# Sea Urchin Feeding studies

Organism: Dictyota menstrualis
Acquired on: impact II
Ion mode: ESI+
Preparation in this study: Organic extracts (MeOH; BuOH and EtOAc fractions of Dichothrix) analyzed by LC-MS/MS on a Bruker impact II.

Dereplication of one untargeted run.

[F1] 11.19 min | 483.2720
83.0854   10 <C6H11+>, 98.9842   23 <H4O4P+>, 155.0106   22 <C3H8O5P+>, 311.2585   100 <C19H35O3+ (loss of C3H9O6P)>, 447.2511   12 <C22H40O7P+ (loss of 2 H2O)>
C22H44O9P+; most likely C22H43O9P as [M+H]+. No structure assigned. Class: Glycerophospholipids.

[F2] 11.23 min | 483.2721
83.0852   10 <C6H11+>, 98.9839   24 <H4O4P+>, 155.0104   22 <C3H8O5P+>, 229.0475   5 <C6H14O7P+>, 311.2579   100 <C19H35O3+ (loss of C3H9O6P)>, 447.2506   12 <C22H40O7P+ (loss of 2 H2O)>
C22H44O9P+; most likely C22H43O9P as [M+H]+. No structure assigned. Class: Glycerophospholipids.

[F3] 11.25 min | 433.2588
105.0695   17 <C8H9+>, 109.1009   20 <C8H13+>, 119.0853   15 <C9H11+>, 121.1008   16, 131.0853   19, 143.0853   29 <C11H11+>, 145.1008   15, 155.0855   35 <C12H11+>
157.1008   22, 159.1168   13, 169.1010   33, 171.1166   17, 181.1011   17 <C14H13+>, 182.1083   14 <C14H14+•>, 183.1166   34, 185.1323   14
195.1169   19 <C15H15+>, 197.1322   40 <C15H17+>, 207.1168   17 <C16H15+>, 211.1479   14 <C16H19+>, 213.1272   24 <C15H17O+>, 225.1272   27 <C16H17O+>, 239.1428   22 <C17H19O+ (loss of C8H18O5)>, 253.1949   34 <C19H25+ (loss of C6H12O6)>
263.1794   20, 281.1898   100 <C20H25O+ (loss of C5H12O5)>, 282.1929   20, 341.2111   15 <C22H29O3+ (loss of C3H8O3)>
Ion formula C25H37O6+; adduct and structure open.

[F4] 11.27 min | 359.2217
81.0696   33 <C6H9+>, 91.0538   40 <C7H7+>, 93.0700   32 <C7H9+>, 105.0696   59 <C8H9+>, 107.0855   34 <C8H11+>, 109.1011   73 <C8H13+>, 119.0855   63 <C9H11+>, 129.0693   27 <C10H9+>
131.0853   56, 133.1012   30, 143.0853   68 <C11H11+>, 145.1008   56, 155.0854   48 <C12H11+>, 157.1011   52, 159.0804   53 <C11H11O+>, 169.1009   47
171.0803   47 <C12H11O+ (loss of C10H20O3)>, 173.0962   56 <C12H13O+ (loss of C10H18O3)>, 183.1170   35, 187.1115   43 <C13H15O+ (loss of C9H16O3)>, 197.1323   49 <C15H17+ (loss of C7H14O4)>, 199.1118   33 <C14H15O+ (loss of C8H16O3)>, 201.1274   29 <C14H17O+ (loss of C8H14O3)>, 215.1067   43 <C14H15O2+ (loss of C8H16O2)>
239.1426   47 <C17H19O+ (loss of C5H12O3)>, 281.1896   67 <C20H25O+ (loss of C2H6O3)>, 299.2004   87 <C20H27O2+ (loss of C2H4O2)>, 359.2214   100 <C22H31O4+ precursor>
Ion formula C22H31O4+; adduct and structure open.

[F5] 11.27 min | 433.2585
105.0695   18 <C8H9+>, 109.1010   20 <C8H13+>, 119.0852   13 <C9H11+>, 121.1009   15, 131.0853   18, 143.0852   30 <C11H11+>, 145.1009   15, 155.0853   36 <C12H11+>
157.1008   22, 169.1008   32, 171.1164   16, 181.1009   17 <C14H13+>, 182.1081   13 <C14H14+•>, 183.1165   35, 185.1321   14, 195.1166   19 <C15H15+>
197.1321   39 <C15H17+>, 199.1113   13 <C14H15O+>, 207.1166   17 <C16H15+>, 211.1477   14 <C16H19+>, 213.1269   24 <C15H17O+>, 225.1273   28 <C16H17O+>, 239.1427   21 <C17H19O+ (loss of C8H18O5)>, 253.1948   33 <C19H25+ (loss of C6H12O6)>
263.1792   20, 281.1897   100 <C20H25O+ (loss of C5H12O5)>, 282.1930   21, 341.2104   15 <C22H29O3+ (loss of C3H8O3)>
Ion formula C25H37O6+; adduct and structure open.

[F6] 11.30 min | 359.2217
81.0695   19 <C6H9+>, 91.0541   24 <C7H7+>, 93.0695   24 <C7H9+>, 105.0694   43 <C8H9+>, 107.0852   24 <C8H11+>, 109.1011   37 <C8H13+>, 119.0853   39 <C9H11+>, 121.1010   21
131.0851   35, 133.1010   23, 143.0855   51 <C11H11+>, 145.1012   34, 155.0855   34 <C12H11+>, 157.1008   41, 159.0801   24 <C11H11O+>, 169.1012   34
171.0802   37 <C12H11O+ (loss of C10H20O3)>, 173.0953   25 <C12H13O+ (loss of C10H18O3)>, 181.1010   20 <C14H13+ (loss of C8H18O4)>, 183.1167   27, 187.1115   20 <C13H15O+ (loss of C9H16O3)>, 195.1167   24 <C15H15+ (loss of C7H16O4)>, 197.1322   28 <C15H17+ (loss of C7H14O4)>, 239.1428   42 <C17H19O+ (loss of C5H12O3)>
281.1895   45 <C20H25O+ (loss of C2H6O3)>, 297.1844   25 <C20H25O2+ (loss of C2H6O2)>, 299.2001   56 <C20H27O2+ (loss of C2H4O2)>, 359.2213   100 <C22H31O4+ precursor>
Ion formula C22H31O4+; adduct and structure open.

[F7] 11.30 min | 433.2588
105.0696   17 <C8H9+>, 109.1009   19 <C8H13+>, 119.0854   13 <C9H11+>, 121.1008   15, 131.0852   19, 143.0852   29 <C11H11+>, 145.1009   15, 155.0853   34 <C12H11+>
157.1010   22, 169.1007   32, 171.1167   18, 181.1009   18 <C14H13+>, 182.1083   13 <C14H14+•>, 183.1165   37, 185.1321   14, 195.1166   19 <C15H15+>
197.1324   38 <C15H17+>, 207.1165   17 <C16H15+>, 211.1478   14 <C16H19+>, 213.1272   24 <C15H17O+>, 221.1324   12 <C17H17+>, 225.1270   27 <C16H17O+>, 239.1428   20 <C17H19O+ (loss of C8H18O5)>, 253.1949   35 <C19H25+ (loss of C6H12O6)>
263.1793   20, 281.1897   100 <C20H25O+ (loss of C5H12O5)>, 282.1931   21, 341.2107   15 <C22H29O3+ (loss of C3H8O3)>
Ion formula C25H37O6+; adduct and structure open.

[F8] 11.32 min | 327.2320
81.0696   8 <C6H9+>, 95.0856   11 <C7H11+>, 109.1010   10 <C8H13+>, 123.1163   8 <C9H15+>, 131.0849   15, 143.0855   12 <C11H11+ (loss of C11H20O2)>, 145.1013   17, 155.0850   11 <C12H11+ (loss of C10H20O2)>
157.1015   12, 159.1171   10, 169.1013   18, 173.1323   30 <C13H17+ (loss of C9H14O2)>, 183.1169   16, 195.1164   6 <C15H15+ (loss of C7H16O2)>, 197.1326   15 <C15H17+ (loss of C7H14O2)>, 199.1489   5
209.1330   17 <C16H17+ (loss of C6H14O2)>, 211.1477   10 <C16H19+ (loss of C6H12O2)>, 223.1474   9 <C17H19+ (loss of C5H12O2)>, 225.1635   14 <C17H21+ (loss of C5H10O2)>, 237.1646   8, 265.1966   10, 267.2107   100 <C20H27+ (loss of C2H4O2)>, 269.2256   5 <C20H29+ (loss of C2H2O2)>
325.2153   9, 327.2317   24 <C22H31O2+ precursor>
Ion formula C22H31O2+; adduct and structure open.

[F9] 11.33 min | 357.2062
69.0695   27 <C5H9+>, 91.0542   26 <C7H7+>, 105.0694   41 <C8H9+>, 107.0853   24 <C8H11+>, 109.1008   22 <C8H13+>, 119.0854   47 <C9H11+>, 128.0617   36 <C10H8+•>, 131.0856   37
133.1011   23, 143.0854   88 <C11H11+>, 145.1016   34, 155.0853   50 <C12H11+>, 157.1009   41, 159.1169   27, 161.1325   30 <C12H17+ (loss of C10H12O4)>, 169.1008   41
171.0802   94 <C12H11O+ (loss of C10H18O3)>, 181.1011   32 <C14H13+ (loss of C8H16O4)>, 183.1168   40, 195.1166   31 <C15H15+ (loss of C7H14O4)>, 197.1326   24 <C15H17+ (loss of C7H12O4)>, 211.1476   20 <C16H19+ (loss of C6H10O4)>, 221.1333   22, 239.1429   100 <C17H19O+ (loss of C5H10O3)>
281.1897   24 <C20H25O+ (loss of C2H4O3)>, 297.1850   70 <C20H25O2+ (loss of C2H4O2)>, 299.2003   27 <C20H27O2+ (loss of C2H2O2)>, 357.2061   50 <C22H29O4+ precursor>
Ion formula C22H29O4+; adduct and structure open.

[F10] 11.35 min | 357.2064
69.0693   23 <C5H9+>, 91.0540   25 <C7H7+>, 105.0694   44 <C8H9+>, 107.0853   22 <C8H11+>, 119.0853   41 <C9H11+>, 128.0619   35 <C10H8+•>, 131.0852   33, 133.1014   23
143.0852   88 <C11H11+>, 145.1009   31, 147.1166   21, 155.0851   49 <C12H11+>, 157.1007   41, 159.1165   25, 161.1325   30 <C12H17+ (loss of C10H12O4)>, 169.1012   35
171.0803   100 <C12H11O+ (loss of C10H18O3)>, 181.1009   36 <C14H13+ (loss of C8H16O4)>, 183.0801   33 <C13H11O+ (loss of C9H18O3)>, 195.1164   29 <C15H15+ (loss of C7H14O4)>, 197.1321   23 <C15H17+ (loss of C7H12O4)>, 209.1321   20 <C16H17+ (loss of C6H12O4)>, 211.1486   20 <C16H19+ (loss of C6H10O4)>, 221.1326   20 <C17H17+ (loss of C5H12O4)>
239.1430   92 <C17H19O+ (loss of C5H10O3)>, 279.1741   23 <C20H23O+ (loss of C2H6O3)>, 297.1846   75 <C20H25O2+ (loss of C2H4O2)>, 357.2057   60 <C22H29O4+ precursor>
Ion formula C22H29O4+; adduct and structure open.

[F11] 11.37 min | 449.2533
105.0699   28 <C8H9+>, 107.0855   15 <C8H11+>, 119.0852   27 <C9H11+>, 129.0693   16 <C10H9+>, 131.0854   24, 143.0855   60 <C11H11+>, 145.1010   23, 147.1169   20
155.0850   29 <C12H11+>, 157.1010   35, 159.1166   27, 161.1330   22 <C12H17+>, 169.1004   25, 171.0802   63 <C12H11O+>, 173.1327   15 <C13H17+>, 181.1007   20 <C14H13+>
183.1166   24, 185.1316   20, 195.1169   30 <C15H15+>, 201.1278   17 <C14H17O+>, 209.1315   18 <C16H17+>, 211.1479   20 <C16H19+>, 213.1269   20 <C15H17O+>, 229.1217   18 <C15H17O2+>
239.1424   100 <C17H19O+>, 269.1905   19 <C19H25O+ (loss of C6H12O6)>, 297.1847   89 <C20H25O2+ (loss of C5H12O5)>, 357.2060   49 <C22H29O4+ (loss of C3H8O3)>
Ion formula C25H37O7+; adduct and structure open.

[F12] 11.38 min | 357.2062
69.0694   21 <C5H9+>, 91.0540   21 <C7H7+>, 105.0697   38 <C8H9+>, 119.0851   37 <C9H11+>, 128.0620   31 <C10H8+•>, 131.0854   30, 133.1007   18, 143.0852   72 <C11H11+>
145.1009   26, 155.0850   46 <C12H11+>, 157.1009   35, 159.1161   22, 161.1323   29 <C12H17+ (loss of C10H12O4)>, 167.0855   17 <C13H11+ (loss of C9H18O4)>, 169.1008   31, 171.0800   97 <C12H11O+ (loss of C10H18O3)>
179.0860   16 <C14H11+ (loss of C8H18O4)>, 181.1011   30 <C14H13+ (loss of C8H16O4)>, 183.0803   30 <C13H11O+ (loss of C9H18O3)>, 195.1166   27 <C15H15+ (loss of C7H14O4)>, 197.1318   17 <C15H17+ (loss of C7H12O4)>, 211.1476   18 <C16H19+ (loss of C6H10O4)>, 213.1269   17 <C15H17O+ (loss of C7H12O3)>, 229.1216   16 <C15H17O2+ (loss of C7H12O2)>
239.1424   100 <C17H19O+ (loss of C5H10O3)>, 279.1740   21 <C20H23O+ (loss of C2H6O3)>, 297.1842   68 <C20H25O2+ (loss of C2H4O2)>, 357.2047   52 <C22H29O4+ precursor>
Ion formula C22H29O4+; adduct and structure open.

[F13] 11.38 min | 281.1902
91.0540   7 <C7H7+ (loss of C13H18O)>, 105.0700   13 <C8H9+ (loss of C12H16O)>, 119.0850   9 <C9H11+ (loss of C11H14O)>, 129.0696   6 <C10H9+ (loss of C10H16O)>, 131.0849   9, 143.0851   12 <C11H11+ (loss of C9H14O)>, 145.1006   9, 155.0854   13 <C12H11+ (loss of C8H14O)>
157.1005   11, 167.0858   6 <C13H11+ (loss of C7H14O)>, 169.1007   17, 171.1163   6, 181.1010   10 <C14H13+ (loss of C6H12O)>, 183.1166   14, 193.1006   7 <C15H13+ (loss of C5H12O)>, 195.1167   11 <C15H15+ (loss of C5H10O)>
197.1322   15 <C15H17+ (loss of C5H8O)>, 207.1163   7 <C16H15+ (loss of C4H10O)>, 209.1320   7 <C16H17+ (loss of C4H8O)>, 211.1120   7 <C15H15O+ (loss of C5H10)>, 213.1263   6 <C15H17O+ (loss of C5H8)>, 221.1319   8 <C17H17+ (loss of C3H8O)>, 223.1469   6 <C17H19+ (loss of C3H6O)>, 225.1276   11 <C16H17O+ (loss of C4H8)>
239.1436   8 <C17H19O+ (loss of C3H6)>, 253.1951   13 <C19H25+ (loss of CO)>, 263.1785   9 <C20H23+ (loss of H2O)>, 281.1894   100 <C20H25O+ precursor>
Ion formula C20H25O+; adduct and structure open.

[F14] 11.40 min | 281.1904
91.0539   9 <C7H7+ (loss of C13H18O)>, 105.0693   16 <C8H9+ (loss of C12H16O)>, 107.0851   8 <C8H11+ (loss of C12H14O)>, 119.0851   11 <C9H11+ (loss of C11H14O)>, 131.0854   12, 143.0848   17 <C11H11+ (loss of C9H14O)>, 145.1008   10, 155.0855   20 <C12H11+ (loss of C8H14O)>
157.1006   13, 159.1171   8, 169.1008   21, 171.1167   8, 179.0853   8 <C14H11+ (loss of C6H14O)>, 181.1006   14 <C14H13+ (loss of C6H12O)>, 183.1164   17, 193.1005   10 <C15H13+ (loss of C5H12O)>
195.1158   13 <C15H15+ (loss of C5H10O)>, 197.1322   19 <C15H17+ (loss of C5H8O)>, 207.1170   9 <C16H15+ (loss of C4H10O)>, 209.1325   9 <C16H17+ (loss of C4H8O)>, 211.1116   10 <C15H15O+ (loss of C5H10)>, 221.1319   8 <C17H17+ (loss of C3H8O)>, 223.1475   8 <C17H19+ (loss of C3H6O)>, 225.1271   11 <C16H17O+ (loss of C4H8)>
239.1420   8 <C17H19O+ (loss of C3H6)>, 253.1946   12 <C19H25+ (loss of CO)>, 263.1793   11 <C20H23+ (loss of H2O)>, 281.1896   100 <C20H25O+ precursor>
Ion formula C20H25O+; adduct and structure open.

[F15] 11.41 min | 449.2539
69.0694   15 <C5H9+>, 105.0697   21 <C8H9+>, 119.0854   22 <C9H11+>, 131.0851   21, 143.0853   55 <C11H11+>, 145.1007   20, 155.0853   26 <C12H11+>, 157.1008   29
159.1166   20, 161.1322   19 <C12H17+>, 169.1008   24, 171.0804   67 <C12H11O+>, 173.1321   15 <C13H17+>, 181.1009   21 <C14H13+>, 183.1168   22, 185.1323   16
187.1117   15 <C13H15O+>, 195.1166   23 <C15H15+>, 199.1118   15 <C14H15O+>, 201.1272   20 <C14H17O+>, 209.1319   14 <C16H17+>, 211.1482   18 <C16H19+>, 213.1278   18 <C15H17O+>, 229.1222   16 <C15H17O2+>
239.1427   100 <C17H19O+>, 269.1898   16 <C19H25O+ (loss of C6H12O6)>, 297.1848   82 <C20H25O2+ (loss of C5H12O5)>, 357.2056   51 <C22H29O4+ (loss of C3H8O3)>
Ion formula C25H37O7+; adduct and structure open.

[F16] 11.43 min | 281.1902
91.0539   8 <C7H7+ (loss of C13H18O)>, 105.0693   11 <C8H9+ (loss of C12H16O)>, 119.0858   8 <C9H11+ (loss of C11H14O)>, 131.0856   9, 143.0857   10 <C11H11+ (loss of C9H14O)>, 145.1010   10, 155.0855   15 <C12H11+ (loss of C8H14O)>, 157.1004   12
167.0845   8 <C13H11+ (loss of C7H14O)>, 169.1012   16, 171.1170   7, 179.0852   8 <C14H11+ (loss of C6H14O)>, 181.1009   10 <C14H13+ (loss of C6H12O)>, 183.1168   16, 185.1331   6, 193.1019   6
195.1168   12 <C15H15+ (loss of C5H10O)>, 197.1322   14 <C15H17+ (loss of C5H8O)>, 209.1323   7 <C16H17+ (loss of C4H8O)>, 211.1127   7, 221.1329   10 <C17H17+ (loss of C3H8O)>, 223.1474   8 <C17H19+ (loss of C3H6O)>, 225.1275   9 <C16H17O+ (loss of C4H8)>, 239.1426   8 <C17H19O+ (loss of C3H6)>
253.1943   11 <C19H25+ (loss of CO)>, 263.1799   7 <C20H23+ (loss of H2O)>, 279.1745   9, 281.1897   100 <C20H25O+ precursor>
Ion formula C20H25O+; adduct and structure open.

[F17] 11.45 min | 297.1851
81.0699   11 <C6H9+>, 91.0542   12 <C7H7+>, 105.0695   24 <C8H9+ (loss of C12H16O2)>, 119.0856   19 <C9H11+ (loss of C11H14O2)>, 129.0693   14 <C10H9+ (loss of C10H16O2)>, 131.0852   17, 143.0851   26 <C11H11+ (loss of C9H14O2)>, 145.1006   15
155.0852   15 <C12H11+ (loss of C8H14O2)>, 157.1005   25, 159.1168   14, 161.1324   11 <C12H17+ (loss of C8H8O2)>, 169.1011   19, 171.1166   21, 173.1324   9 <C13H17+ (loss of C7H8O2)>, 181.1006   13 <C14H13+ (loss of C6H12O2)>
183.1169   18, 185.1327   11, 195.1170   19 <C15H15+ (loss of C5H10O2)>, 197.1323   14 <C15H17+ (loss of C5H8O2)>, 209.1319   13 <C16H17+ (loss of C4H8O2)>, 211.1483   11 <C16H19+ (loss of C4H6O2)>, 227.1430   10 <C16H19O+ (loss of C4H6O)>, 239.1433   10 <C17H19O+ (loss of C3H6O)>
251.1797   13 <C19H23+ (loss of CH2O2)>, 269.1895   12 <C19H25O+ (loss of CO)>, 279.1742   16 <C20H23O+ (loss of H2O)>, 297.1848   100 <C20H25O2+ precursor>
Ion formula C20H25O2+; adduct and structure open.

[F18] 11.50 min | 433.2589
105.0699   23 <C8H9+>, 109.1011   26 <C8H13+>, 119.0853   18 <C9H11+>, 121.1010   19, 131.0855   22, 143.0852   33 <C11H11+>, 145.1010   20, 155.0857   38 <C12H11+>
157.1011   24, 159.1165   18, 169.1012   34, 171.1164   20, 181.1011   20 <C14H13+>, 183.1165   41, 185.1319   18, 195.1172   20 <C15H15+>
197.1322   39 <C15H17+>, 199.1113   13 <C14H15O+>, 207.1165   18 <C16H15+>, 211.1474   19 <C16H19+>, 213.1271   25 <C15H17O+>, 221.1326   14 <C17H17+>, 225.1273   28 <C16H17O+>, 239.1430   22 <C17H19O+ (loss of C8H18O5)>
253.1949   36 <C19H25+ (loss of C6H12O6)>, 263.1797   25, 281.1897   100 <C20H25O+ (loss of C5H12O5)>, 341.2109   14 <C22H29O3+ (loss of C3H8O3)>
Ion formula C25H37O6+; adduct and structure open.

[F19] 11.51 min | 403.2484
81.0693   35 <C6H9+>, 93.0696   25 <C7H9+>, 105.0697   34 <C8H9+>, 107.0853   42 <C8H11+>, 109.1009   100 <C8H13+>, 119.0852   31 <C9H11+>, 121.1010   17, 123.1162   17 <C9H15+>
131.0855   24, 133.1009   31, 143.0853   22 <C11H11+>, 145.1006   37, 147.1163   15, 151.1118   14 <C10H15O+>, 157.1009   27, 159.1165   21
169.1011   14, 171.1167   18, 173.1322   18 <C13H17+>, 175.1476   11 <C13H19+>, 183.1165   15, 185.1321   14, 201.1270   14 <C14H17O+>, 209.1318   12 <C16H17+ (loss of C8H18O5)>
223.1484   12 <C17H19+ (loss of C7H16O5)>, 265.1943   17 <C20H25+ (loss of C4H10O5)>, 283.2052   29 <C20H27O+ (loss of C4H8O4)>, 403.2499   11 <C24H35O5+ precursor>
C24H35O5+; most likely C24H34O5 as [M+H]+. No structure assigned.

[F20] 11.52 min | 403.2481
81.0694   37 <C6H9+>, 93.0695   24 <C7H9+>, 95.0852   16 <C7H11+>, 105.0695   42 <C8H9+>, 107.0855   44 <C8H11+>, 109.1008   100 <C8H13+>, 119.0850   29 <C9H11+>, 121.1009   17
123.1169   16 <C9H15+>, 131.0850   21, 133.1010   32, 143.0854   29 <C11H11+>, 145.1012   33, 147.1164   14, 151.1116   15 <C10H15O+>, 157.1008   28
159.1166   24, 171.1165   17, 173.1325   19 <C13H17+>, 175.1476   15 <C13H19+>, 183.1169   13, 185.1324   14, 199.1474   15 <C15H19+>, 209.1325   16 <C16H17+ (loss of C8H18O5)>
255.2103   16 <C19H27+ (loss of C5H8O5)>, 265.1946   19 <C20H25+ (loss of C4H10O5)>, 283.2056   30 <C20H27O+ (loss of C4H8O4)>, 403.2464   13 <C24H35O5+ precursor>
C24H35O5+; most likely C24H34O5 as [M+H]+. No structure assigned.

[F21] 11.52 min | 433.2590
105.0701   21 <C8H9+>, 109.1010   26 <C8H13+>, 119.0851   19 <C9H11+>, 121.1009   19, 131.0853   24, 143.0853   35 <C11H11+>, 145.1013   18, 155.0851   38 <C12H11+>
157.1010   25, 159.1164   18, 168.0934   14 <C13H12+•>, 169.1009   42, 171.1165   20, 181.1008   20 <C14H13+>, 183.1165   41, 185.1320   18
195.1165   25 <C15H15+>, 197.1320   45 <C15H17+>, 207.1165   18 <C16H15+>, 211.1481   19 <C16H19+>, 213.1272   27 <C15H17O+>, 221.1332   15, 225.1271   30 <C16H17O+>, 239.1428   21 <C17H19O+ (loss of C8H18O5)>
253.1950   35 <C19H25+ (loss of C6H12O6)>, 263.1796   20, 281.1895   100 <C20H25O+ (loss of C5H12O5)>, 341.2114   14 <C22H29O3+ (loss of C3H8O3)>
Ion formula C25H37O6+; adduct and structure open.

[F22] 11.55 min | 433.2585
81.0700   14 <C6H9+>, 105.0697   22 <C8H9+>, 109.1009   25 <C8H13+>, 119.0856   16 <C9H11+>, 121.1012   15, 129.0702   15 <C10H9+>, 131.0853   23, 143.0853   36 <C11H11+>
145.1012   18, 155.0854   39 <C12H11+>, 157.1012   26, 159.1167   15, 169.1012   39, 171.1168   20, 181.1007   23 <C14H13+>, 183.1167   39
185.1324   19, 195.1166   25 <C15H15+>, 197.1327   49 <C15H17+>, 199.1129   15, 207.1172   20 <C16H15+>, 211.1486   18 <C16H19+>, 213.1277   28 <C15H17O+>, 225.1273   30 <C16H17O+>
239.1437   24 <C17H19O+ (loss of C8H18O5)>, 253.1955   38 <C19H25+ (loss of C6H12O6)>, 263.1794   21, 281.1898   100 <C20H25O+ (loss of C5H12O5)>
Ion formula C25H37O6+; adduct and structure open.
